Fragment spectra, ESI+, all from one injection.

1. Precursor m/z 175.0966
69.070 / 21 C5H9+
71.049 / 45 C4H7O+
74.060 / 59
83.049 / 17 C5H7O+ loss of C3H8O3
85.029 / 16 C4H5O2+ loss of C4H10O2
87.044 / 19 C4H7O2+ loss of C4H8O2
97.028 / 17 C5H5O2+ loss of C3H10O2
97.065 / 51 C6H9O+ loss of C2H6O3
99.044 / 100 C5H7O2+ loss of C3H8O2
111.081 / 30 C7H11O+ loss of CH2O2 + H2O
113.060 / 65 C6H9O2+ loss of C2H6O2
115.075 / 41 C6H11O2+ loss of C2H4O2
123.044 / 16 C7H7O2+ loss of CH8O2
139.075 / 29 C8H11O2+ loss of 2 H2O
141.055 / 53 C7H9O3+ loss of CH6O
157.050 / 16
157.086 / 23 C8H13O3+ loss of H2O
159.065 / 78 C7H11O4+ loss of CH4
Annotation: Composition C8H15O4+; not identified further. Estimated probability 0.99. It comes off at 0.6 min.

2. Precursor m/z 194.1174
58.066 / 16 C3H8N+
59.050 / 3 C3H7O+
89.060 / 4
107.049 / 4 C7H7O+ loss of C4H9NO
107.086 / 3 C8H11+ loss of C3H5NO2
133.101 / 2
135.044 / 52 C8H7O2+ loss of C3H9N
135.080 / 3
135.117 / 2
136.047 / 4
138.066 / 3
149.096 / 2
170.973 / 2
177.091 / 2
194.118 / 100 C11H16NO2+ (precursor)
Annotation: Composition C11H16NO2+; not identified further. Estimated probability 1.00. It comes off at 0.2 min.
Possible structures for C11H16NO2 [M]+ (probability): (4-carboxyphenyl)methyl-trimethylazanium, C[N+](C)(C)Cc1ccc(C(=O)O)cc1 (0.30); other (0.70)

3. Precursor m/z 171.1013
69.034 / 19 C4H5O+
79.054 / 27 C6H7+ loss of C3H8O3
81.070 / 51 C6H9+ loss of C3H6O3
83.049 / 30 C5H7O+ loss of C4H8O2
87.044 / 18 C4H7O2+ loss of C5H8O
93.070 / 19 C7H9+ loss of C2H6O3
95.049 / 43 C6H7O+ loss of C3H8O2
97.065 / 29 C6H9O+ loss of C3H6O2
107.086 / 17 C8H11+ loss of CH2O2 + H2O
109.065 / 25 C7H9O+ loss of C2H6O2
111.044 / 45 C6H7O2+ loss of C3H8O
111.081 / 87 C7H11O+ loss of C2H4O2
113.060 / 24 C6H9O2+ loss of C3H6O
124.076 / 19
125.060 / 100 C7H9O2+ loss of C2H6O
125.096 / 19
139.039 / 27
153.091 / 77 C9H13O2+ loss of H2O
Annotation: Composition C9H15O3+; not identified further. Estimated probability 1.00. It comes off at 0.6 min.

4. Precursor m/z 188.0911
69.070 / 14 C5H9+
81.070 / 21 C6H9+
95.086 / 11 C7H11+ loss of CH3NO4
97.065 / 16 C6H9O+ loss of C2H5NO3
99.080 / 9 C6H11O+ loss of C2H3NO3
107.049 / 9 C7H7O+ loss of CH7NO3
107.085 / 9
109.065 / 36 C7H9O+ loss of CH5NO3
118.046 / 13
123.080 / 17
125.060 / 15 C7H9O2+ loss of CH5NO2
125.096 / 11
135.044 / 15 C8H7O2+ loss of 2 H2O + NH3
141.091 / 22
153.055 / 28 C8H9O3+ loss of H2O + NH3
153.091 / 8
171.065 / 100 C8H11O4+ loss of NH3
172.069 / 10
Annotation: C8H14NO4+; most likely C8H10O4 as [M+NH4]+. No structure assigned. Estimated probability 0.96. It comes off at 0.9 min.

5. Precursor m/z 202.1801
62.060 / 17 C2H8NO+
70.065 / 3
81.070 / 2 C6H9+
85.065 / 3 C5H9O+
87.044 / 2
95.049 / 2
102.091 / 48 C5H12NO+
103.095 / 3
112.087 / 2
115.039 / 5
123.117 / 2 C9H15+ loss of C2H9NO2
143.034 / 8
143.070 / 4
146.118 / 2 C7H16NO2+ loss of C4H8
153.018 / 3
174.992 / 2
193.002 / 2
202.180 / 100 C11H24NO2+ (precursor)
Annotation: Formula C11H23NO2, ion [M+H]+. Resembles 4-Hydroxy-1-(2-hydroxyethyl)-2,2,6,6-tetramethylpiperidine (CC1(C)CC(O)CC(C)(C)N1CCO) but not peak for peak; possibly an isomer. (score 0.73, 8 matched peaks). It comes off at 0.4 min.

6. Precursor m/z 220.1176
93.070 / 16 C7H9+
95.086 / 10 C7H11+
97.065 / 16 C6H9O+
99.044 / 11 C5H7O2+
109.065 / 14 C7H9O+
111.081 / 14 C7H11O+
121.065 / 19 C8H9O+ loss of CH9NO4
123.081 / 9
125.060 / 79 C7H9O2+ loss of C2H9NO3
139.075 / 66 C8H11O2+ loss of CH7NO3
141.055 / 15 C7H9O3+ loss of C2H9NO2
143.071 / 11 C7H11O3+ loss of C2H7NO2
149.060 / 17 C9H9O2+ loss of H9NO3
157.086 / 9 C8H13O3+ loss of CH5NO2
161.096 / 9
167.070 / 89 C9H11O3+ loss of 2 H2O + NH3
185.081 / 100 C9H13O4+ loss of H2O + NH3
203.091 / 11 C9H15O5+ loss of NH3
Annotation: C9H18NO5+; most likely C9H14O5 as [M+NH4]+. No structure assigned. Estimated probability 0.98. It comes off at 0.7 min.

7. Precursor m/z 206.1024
71.049 / 6 C4H7O+
81.070 / 26 C6H9+
97.065 / 14 C6H9O+
99.044 / 12 C5H7O2+
111.044 / 6 C6H7O2+ loss of C2H9NO3
113.060 / 6 C6H9O2+ loss of C2H7NO3
125.060 / 86 C7H9O2+ loss of CH7NO3
126.063 / 7
129.055 / 10 C6H9O3+ loss of C2H7NO2
135.044 / 6 C8H7O2+ loss of H9NO3
141.091 / 7
143.070 / 21 C7H11O3+ loss of CH5NO2
149.096 / 12
153.055 / 18 C8H9O3+ loss of 2 H2O + NH3
161.039 / 5
171.065 / 100 C8H11O4+ loss of H2O + NH3
172.069 / 9
189.076 / 10 C8H13O5+ loss of NH3
Annotation: C8H16NO5+; most likely C8H12O5 as [M+NH4]+. No structure assigned. Estimated probability 0.98. It comes off at 0.5 min.

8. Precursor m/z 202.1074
55.018 / 5 C3H3O+
95.086 / 6 C7H11+
97.065 / 10 C6H9O+
101.060 / 7 C5H9O2+
109.065 / 11 C7H9O+ loss of C2H7NO3
111.044 / 8 C6H7O2+ loss of C3H9NO2
111.081 / 7 C7H11O+ loss of C2H5NO3
113.096 / 6 C7H13O+ loss of C2H3NO3
121.065 / 13 C8H9O+ loss of CH7NO3
125.060 / 100 C7H9O2+ loss of C2H7NO2
125.096 / 6
126.063 / 7
139.075 / 21 C8H11O2+ loss of CH5NO2
149.060 / 11 C9H9O2+ loss of 2 H2O + NH3
167.070 / 40 C9H11O3+ loss of H2O + NH3
185.081 / 64 C9H13O4+ loss of NH3
186.084 / 6
202.107 / 7 C9H16NO4+ (precursor)
Annotation: C9H16NO4+; most likely C9H12O4 as [M+NH4]+. No structure assigned. Estimated probability 0.97. It comes off at 0.8 min.

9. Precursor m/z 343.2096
105.034 / 18 C7H5O+
163.076 / 26 C10H11O2+
181.050 / 4
183.099 / 100 C8H16NaO3+
184.103 / 9
Annotation: Composition C16H32NaO6+; not identified further. Estimated probability 0.97. It comes off at 0.9 min.

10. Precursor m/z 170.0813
81.070 / 5 C6H9+ loss of C2H3NO3
83.049 / 5 C5H7O+ loss of C3H5NO2
95.049 / 16 C6H7O+ loss of C2H5NO2
109.029 / 12 C6H5O2+ loss of C2H7NO
109.065 / 19 C7H9O+ loss of CH3NO2
110.060 / 9 C6H8NO+ loss of C2H4O2
111.044 / 14 C6H7O2+ loss of C2H5NO
111.080 / 7 C7H11O+ loss of CHNO2
125.060 / 7 C7H9O2+ loss of CH3NO
126.055 / 7 C6H8NO2+ loss of C2H4O
138.055 / 10 C7H8NO2+ loss of CH4O
139.039 / 7 C7H7O3+ loss of CH5N
141.055 / 16 C7H9O3+ loss of CH3N
152.071 / 6 C8H10NO2+ loss of H2O
153.091 / 6
154.050 / 6 C7H8NO3+ loss of CH4
155.058 / 36
170.081 / 100 C8H12NO3+ (precursor)
Annotation: Composition C8H12NO3+; not identified further. Estimated probability 1.00. It comes off at 0.4 min.

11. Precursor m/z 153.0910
55.018 / 5 C3H3O+ loss of C6H10O
59.050 / 100 C3H7O+ loss of C6H6O
60.053 / 5
79.054 / 6 C6H7+ loss of C3H6O2
81.070 / 5 C6H9+ loss of C3H4O2
93.070 / 6 C7H9+ loss of C2H4O2
95.049 / 20 C6H7O+ loss of C3H6O
105.039 / 9
107.049 / 4 C7H7O+ loss of C2H6O
107.086 / 6 C8H11+ loss of CH2O2
109.065 / 8 C7H9O+ loss of C2H4O
111.044 / 7 C6H7O2+ loss of C3H6
111.080 / 37 C7H11O+ loss of C2H2O
112.039 / 35
117.091 / 8
125.060 / 5 C7H9O2+ loss of C2H4
135.080 / 4
153.091 / 13 C9H13O2+ (precursor)
Annotation: Composition C9H13O2+; not identified further. Estimated probability 0.98. It comes off at 0.6 min.

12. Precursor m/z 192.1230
69.070 / 9 C5H9+
83.086 / 8 C6H11+
93.070 / 7 C7H9+ loss of CH9NO4
97.065 / 31 C6H9O+ loss of C2H9NO3
99.044 / 7 C5H7O2+ loss of C3H11NO2
101.060 / 11 C5H9O2+ loss of C3H9NO2
111.044 / 5 C6H7O2+ loss of C2H11NO2
111.081 / 33 C7H11O+ loss of CH7NO3
115.075 / 29 C6H11O2+ loss of C2H7NO2
127.075 / 6 C7H11O2+ loss of CH7NO2
129.055 / 35 C6H9O3+ loss of C2H9NO
129.091 / 7 C7H13O2+ loss of CH5NO2
139.075 / 100 C8H11O2+ loss of 2 H2O + NH3
140.079 / 10
157.086 / 89 C8H13O3+ loss of H2O + NH3
158.090 / 9
173.012 / 14
175.097 / 11 C8H15O4+ loss of NH3
Annotation: C8H18NO4+; most likely C8H14O4 as [M+NH4]+. No structure assigned. Estimated probability 0.98. It comes off at 0.5 min.

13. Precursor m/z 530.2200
137.060 / 99 C8H9O2+
138.063 / 8
140.068 / 11
167.070 / 100 C9H11O3+
168.073 / 8
227.023 / 7
245.033 / 5
297.131 / 3
303.122 / 8 C17H19O5+
315.122 / 10
369.123 / 9
Annotation: C24H36NO12+; most likely C24H32O12 as [M+NH4]+. No structure assigned. Estimated probability 0.98. It comes off at 0.9 min.

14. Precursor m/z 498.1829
85.029 / 19 C4H5O2+
97.029 / 6 C5H5O2+
125.023 / 28
127.039 / 7 C6H7O3+
145.050 / 12 C6H9O4+
157.050 / 100 C7H9O4+
158.053 / 6
223.061 / 4 C11H11O5+
325.089 / 4
Annotation: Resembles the [M+NH4]+ spectrum of Orcinol gentiobioside (Cc1cc(O)cc(OC2OC(COC3OC(CO)C(O)C(O)C3O)C(O)C(O)C2O)c1, m/z 466.1919); the precursor differs by +O2. Ion C19H32NO14+, neutral C19H28O14. The scaffold is a hypothesis. It comes off at 0.4 min.

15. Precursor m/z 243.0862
95.049 / 18 C6H7O+
99.044 / 12 C5H7O2+
109.065 / 14 C7H9O+
123.044 / 18 C7H7O2+
123.081 / 11
133.028 / 11 C8H5O2+
137.060 / 18 C8H9O2+
140.047 / 62
155.070 / 100 C8H11O3+ loss of C3H4O3
165.055 / 18 C9H9O3+ loss of C2H6O3
179.070 / 11 C10H11O3+ loss of CH2O2 + H2O
181.050 / 65 C9H9O4+ loss of C2H6O2
193.049 / 25 C10H9O4+ loss of CH6O2
195.065 / 12 C10H11O4+ loss of CH4O2
207.065 / 28 C11H11O4+ loss of 2 H2O
215.059 / 20
225.076 / 19 C11H13O5+ loss of H2O
243.086 / 12 C11H15O6+ (precursor)
Annotation: C11H15O6+; most likely C11H14O6 as [M+H]+. No structure assigned. Class: Organooxygen compounds. Estimated probability 0.96. It comes off at 1.0 min.
Possible structures for C11H14O6 [M+H]+ (probability): 2,3-dihydroxy-1-(4-hydroxy-3,5-dimethoxyphenyl)propan-1-one, COc1cc(C(=O)C(O)CO)cc(OC)c1O (0.48); methyl 2-hydroxy-2-(4-hydroxy-3,5-dimethoxyphenyl)acetate, COC(=O)C(O)c1cc(OC)c(O)c(OC)c1 (0.04); other (0.48)

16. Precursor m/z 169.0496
67.055 / 6 C5H7+
81.034 / 8 C5H5O+ loss of C3H4O3
81.070 / 16 C6H9+ loss of C2O4
95.086 / 16
109.029 / 34 C6H5O2+ loss of C2H4O2
109.065 / 14
111.044 / 23 C6H7O2+ loss of C2H2O2
116.966 / 10
123.081 / 20
125.060 / 10 C7H9O2+ loss of CO2
126.031 / 19
139.982 / 9
141.055 / 100 C7H9O3+ loss of CO
141.091 / 6
142.058 / 9
151.075 / 10
154.027 / 6
169.050 / 58 C8H9O4+ (precursor)
Annotation: C8H9O4+; most likely C8H8O4 as [M+H]+. No structure assigned. Estimated probability 0.95. It comes off at 0.1 min.
Possible structures for C8H8O4 [M+H]+ (probability): 2,6-Dimethoxyquinone, COC1=CC(=O)C=C(OC)C1=O (0.17); 2,5-Dimethoxy-1,4-benzoquinone, COC1=CC(=O)C(OC)=CC1=O (0.10); 4,5-dimethoxycyclohexa-3,5-diene-1,2-dione, COC1=CC(=O)C(=O)C=C1OC (0.04); 3,5-dimethoxycyclohexa-3,5-diene-1,2-dione, COC1=CC(=O)C(=O)C(OC)=C1 (0.04); 2,3-Dimethoxy-1,4-benzoquinone, COC1=C(OC)C(=O)C=CC1=O (0.03); other (0.62)

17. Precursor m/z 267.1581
71.049 / 6 C4H7O+
99.044 / 25 C5H7O2+
101.060 / 6 C5H9O2+
107.086 / 7 C8H11+
109.065 / 7 C7H9O+
123.081 / 5
131.086 / 5 C10H11+
135.081 / 6
149.097 / 7
163.112 / 5 C11H15O+
167.107 / 6 C10H15O2+
189.127 / 13 C13H17O+ loss of C2H6O3
191.108 / 11 C12H15O2+ loss of C3H8O2
207.137 / 5 C13H19O2+ loss of C2H4O2
209.117 / 35 C12H17O3+ loss of C3H6O
231.138 / 7 C15H19O2+ loss of 2 H2O
249.148 / 21 C15H21O3+ loss of H2O
267.157 / 100 C15H23O4+ (precursor)
Annotation: Composition C15H23O4+; not identified further. Estimated probability 1.00. It comes off at 0.1 min.

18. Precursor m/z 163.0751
55.018 / 3
56.965 / 4
57.034 / 5 C3H5O+
69.034 / 14 C4H5O+ loss of C6H6O
70.065 / 6
73.029 / 3
85.029 / 23 C4H5O2+ loss of C6H6
97.029 / 4 C5H5O2+ loss of C5H6
99.044 / 5 C5H7O2+ loss of C5H4
103.039 / 4
105.034 / 100 C7H5O+ loss of C3H6O
106.037 / 8
107.073 / 4
120.081 / 7
121.089 / 5
127.039 / 7
146.096 / 4
163.075 / 25 C10H11O2+ (precursor)
Annotation: C10H11O2+; most likely C10H10O2 as [M+H]+. No structure assigned. Estimated probability 0.97. It comes off at 0.4 min.
Possible structures for C10H10O2 [M+H]+ (probability): Benzoylacetone, CC(=O)CC(=O)c1ccccc1 (0.17); Allyl benzoate, C=CCOC(=O)c1ccccc1 (0.17); 1-phenyl-2,6-dioxabicyclo[3.1.0]hexane, c1ccc(C23OCCC2O3)cc1 (0.11); 3-hydroxy-1-phenylbut-3-en-1-one, C=C(O)CC(=O)c1ccccc1 (0.07); other (0.48)

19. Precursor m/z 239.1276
59.050 / 47 C3H7O+
81.070 / 3
87.044 / 4 C4H7O2+
89.060 / 11 C4H9O2+
95.049 / 4 C6H7O+
95.085 / 4
105.034 / 100 C7H5O+
106.037 / 5
123.080 / 3
151.075 / 4
153.091 / 4
163.075 / 82 C10H11O2+ loss of C3H8O2
164.079 / 10
172.097 / 4
195.123 / 4
221.117 / 4 C13H17O3+ loss of H2O
239.126 / 11 C13H19O4+ (precursor)
Annotation: C13H19O4+; most likely C13H18O4 as [M+H]+. No structure assigned. Class: Benzene and substituted derivatives. Estimated probability 0.97. It comes off at 0.1 min.
Possible structures for C13H18O4 [M+H]+ (probability): 1-(2-hydroxypropoxy)propan-2-yl benzoate, CC(O)COCC(C)OC(=O)c1ccccc1 (0.10); other (0.90)

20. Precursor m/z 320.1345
69.034 / 4 C4H5O+
85.029 / 25 C4H5O2+
97.028 / 7 C5H5O2+
99.044 / 4
109.029 / 52 C6H5O2+
110.032 / 3
125.023 / 4
127.039 / 9 C6H7O3+
141.055 / 100 C7H9O3+
142.058 / 7
145.050 / 9 C6H9O4+
157.050 / 8 C7H9O4+
161.019 / 6
Annotation: C13H22NO8+; most likely C13H18O8 as [M+NH4]+. No structure assigned. Class: Organooxygen compounds. Estimated probability 1.00. It comes off at 0.5 min.
Possible structures for C13H18O8 [M+NH4]+ (probability): Methoxybenzenediol + O-Hex, COc1cc(O)ccc1OC1OC(CO)C(O)C(O)C1O (0.26); COc1cc(O)cc(OC2OC(CO)C(O)C(O)C2O)c1 (0.13); Tachioside, COc1cc(OC2OC(CO)C(O)C(O)C2O)ccc1O (0.12); COc1ccc(O)c(OC2OC(CO)C(O)C(O)C2O)c1 (0.07); COc1c(O)cccc1OC1OC(CO)C(O)C(O)C1O (0.06); other (0.36)

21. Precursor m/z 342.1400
69.034 / 21 C4H5O+
73.029 / 14 C3H5O2+
85.028 / 71 C4H5O2+
91.039 / 8 C3H7O3+
97.028 / 67 C5H5O2+
99.044 / 8 C5H7O2+
103.039 / 16 C4H7O3+
105.034 / 67 C7H5O+
113.059 / 9 C6H9O2+
115.039 / 54 C5H7O3+
127.039 / 50 C6H7O3+
145.050 / 39 C6H9O4+
157.050 / 16 C7H9O4+
159.065 / 14 C7H11O4+
163.060 / 18 C6H11O5+
163.075 / 100 C10H11O2+
175.060 / 31 C7H11O5+
181.097 / 12
Annotation: C12H24NO10+; most likely C12H20O10 as [M+NH4]+. No structure assigned. Estimated probability 0.97. It comes off at 0.3 min.

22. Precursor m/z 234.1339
85.029 / 16 C4H5O2+
93.070 / 13 C7H9+
95.049 / 24 C6H7O+
99.044 / 40 C5H7O2+
109.065 / 12 C7H9O+
111.081 / 21 C7H11O+
113.060 / 19 C6H9O2+
121.065 / 13 C8H9O+
135.080 / 28
139.075 / 31 C8H11O2+ loss of C2H9NO3
141.055 / 27 C7H9O3+ loss of C3H11NO2
153.091 / 48 C9H13O2+ loss of CH7NO3
155.070 / 12 C8H11O3+ loss of C2H9NO2
163.075 / 33 C10H11O2+ loss of H9NO3
181.086 / 86 C10H13O3+ loss of 2 H2O + NH3
187.075 / 17
199.097 / 100 C10H15O4+ loss of H2O + NH3
207.032 / 15
Annotation: C10H20NO5+; most likely C10H16O5 as [M+NH4]+. No structure assigned. Estimated probability 0.98. It comes off at 0.6 min.

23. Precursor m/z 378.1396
85.028 / 12 C4H5O2+
95.049 / 7 C6H7O+
97.028 / 5 C5H5O2+
123.044 / 15 C7H7O2+
140.047 / 52
145.050 / 5 C6H9O4+
155.070 / 70 C8H11O3+
156.074 / 6
180.086 / 4 C6H14NO5+
181.050 / 7 C9H9O4+
199.060 / 100 C9H11O5+
200.063 / 12
Annotation: Glucosyringic acid, COc1cc(C(=O)O)cc(OC)c1OC1OC(CO)C(O)C(O)C1O or a close isomer (C15H20O10, [M+NH4]+). Class: Tannins. Estimated probability 0.94. It comes off at 0.8 min.
Possible structures for C15H20O10 [M+NH4]+ (probability): Glucosyringic acid, COc1cc(C(=O)O)cc(OC)c1OC1OC(CO)C(O)C(O)C1O (0.40); Benzoic acid + 1O, 2MeO, O-Hex, COc1cc(C(=O)OC2OC(CO)C(O)C(O)C2O)cc(OC)c1O (0.12); other (0.48)

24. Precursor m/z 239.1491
59.050 / 11 C3H7O+
89.060 / 100 C4H9O2+
90.063 / 5
105.034 / 21 C7H5O+
133.086 / 36
163.075 / 19
199.064 / 4
217.075 / 4
239.149 / 6 C10H23O6+ (precursor)
Annotation: Composition C10H23O6+; not identified further. Class: Organooxygen compounds. May be an in-source fragment. Estimated probability 1.00. It comes off at 0.9 min.

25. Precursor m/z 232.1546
60.081 / 9 C3H10N+
84.960 / 8
85.029 / 100 C4H5O2+
87.044 / 10 C4H7O2+
95.049 / 14 C6H7O+
97.065 / 16 C6H9O+
99.044 / 9 C5H7O2+
109.065 / 14 C7H9O+
113.060 / 10 C6H9O2+
137.060 / 13 C8H9O2+ loss of C3H13NO2
151.076 / 11 C9H11O2+ loss of C2H11NO2
155.070 / 11 C8H11O3+ loss of C3H11NO
173.081 / 16 C8H13O4+ loss of C3H9N
179.071 / 9
187.075 / 20
197.081 / 18
215.090 / 9
232.154 / 40 C11H22NO4+ (precursor)
Annotation: CAR 4:0, C11H21NO4, [M+H]+; acylcarnitine by its class-specific fragments. Branching and the place of the chain on the backbone are not determined. It comes off at 0.7 min.

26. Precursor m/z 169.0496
81.034 / 7 C5H5O+ loss of C3H4O3
81.070 / 15 C6H9+ loss of C2O4
95.086 / 13
97.065 / 6 C6H9O+ loss of C2O3
99.080 / 7
109.029 / 32 C6H5O2+ loss of C2H4O2
109.065 / 22
111.044 / 8 C6H7O2+ loss of C2H2O2
123.080 / 21
125.060 / 14 C7H9O2+ loss of CO2
126.031 / 20
141.055 / 100 C7H9O3+ loss of CO
141.091 / 23
142.058 / 8
151.075 / 12
154.026 / 7
155.034 / 5 C7H7O4+ loss of CH2
169.050 / 54 C8H9O4+ (precursor)
Annotation: C8H9O4+; most likely C8H8O4 as [M+H]+. No structure assigned. Estimated probability 0.90. It comes off at 0.8 min.

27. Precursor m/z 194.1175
56.965 / 5
58.066 / 10 C3H8N+
59.050 / 5 C3H7O+
81.070 / 5 C6H9+
89.060 / 9
93.070 / 6 C7H9+
95.049 / 6 C6H7O+ loss of C5H9NO
105.070 / 4 C8H9+ loss of C3H7NO2
107.085 / 8 C8H11+ loss of C3H5NO2
109.065 / 6 C7H9O+ loss of C4H7NO
111.044 / 5 C6H7O2+ loss of C5H9N
125.060 / 5 C7H9O2+ loss of C4H7N
135.044 / 35 C8H7O2+ loss of C3H9N
135.080 / 13
149.096 / 9
153.055 / 5
176.107 / 6 C11H14NO+ loss of H2O
194.118 / 100 C11H16NO2+ (precursor)
Annotation: Composition C11H16NO2+; not identified further. Estimated probability 1.00. It comes off at 0.6 min.

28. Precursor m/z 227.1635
71.049 / 38 C4H7O+
93.070 / 28 C7H9+
95.085 / 19 C7H11+
99.044 / 30 C5H7O2+
107.086 / 22 C8H11+
109.101 / 100 C8H13+
121.101 / 24
123.081 / 57
125.096 / 37
127.112 / 48 C8H15O+
133.101 / 27
151.112 / 57 C10H15O+ loss of C3H8O2
155.070 / 28 C8H11O3+ loss of C5H12
167.070 / 22
173.133 / 22 C13H17+ loss of 3 H2O
181.050 / 22
191.143 / 21 C13H19O+ loss of 2 H2O
209.153 / 37 C13H21O2+ loss of H2O
Annotation: Composition C13H23O3+; not identified further. Estimated probability 1.00. It comes off at 0.1 min.

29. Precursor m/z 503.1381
140.069 / 10
166.147 / 3
177.016 / 26 C7H6NaO4+
178.023 / 13
179.032 / 3
185.042 / 13 C6H10NaO5+
309.059 / 3
310.003 / 3
340.075 / 9
341.085 / 86 C13H18NaO9+
342.089 / 12
503.137 / 100 C19H28NaO14+ (precursor)
Annotation: C19H28NaO14+; most likely C19H28O14 as [M+Na]+. No structure assigned. Class: Organooxygen compounds. Estimated probability 0.98. It comes off at 0.4 min.
Possible structures for C19H28O14 [M+Na]+ (probability): COc1cc(O)cc(OC2OC(CO)C(O)C(O)C2O)c1OC1OC(CO)C(O)C(O)C1O (in silico) (0.11); COc1c(OC2OC(CO)C(O)C(O)C2O)ccc(OC2OC(CO)C(O)C(O)C2O)c1O (in silico) (0.04); COc1cc(OC2OC(CO)C(O)C(O)C2O)cc(O)c1OC1OC(CO)C(O)C(O)C1O (in silico) (0.04); other (0.81)

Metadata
Sample origin: Homo sapiens
Instrument: Q Exactive
Study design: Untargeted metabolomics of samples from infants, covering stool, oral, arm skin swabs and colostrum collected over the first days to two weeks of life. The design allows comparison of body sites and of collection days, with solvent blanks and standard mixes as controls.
Extract: ethanol-water (9:1)
Material: oral cavity swab
Time: day 3
Method: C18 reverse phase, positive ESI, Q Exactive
Keywords: SEED, untargeted metabolomics, fecal
MassIVE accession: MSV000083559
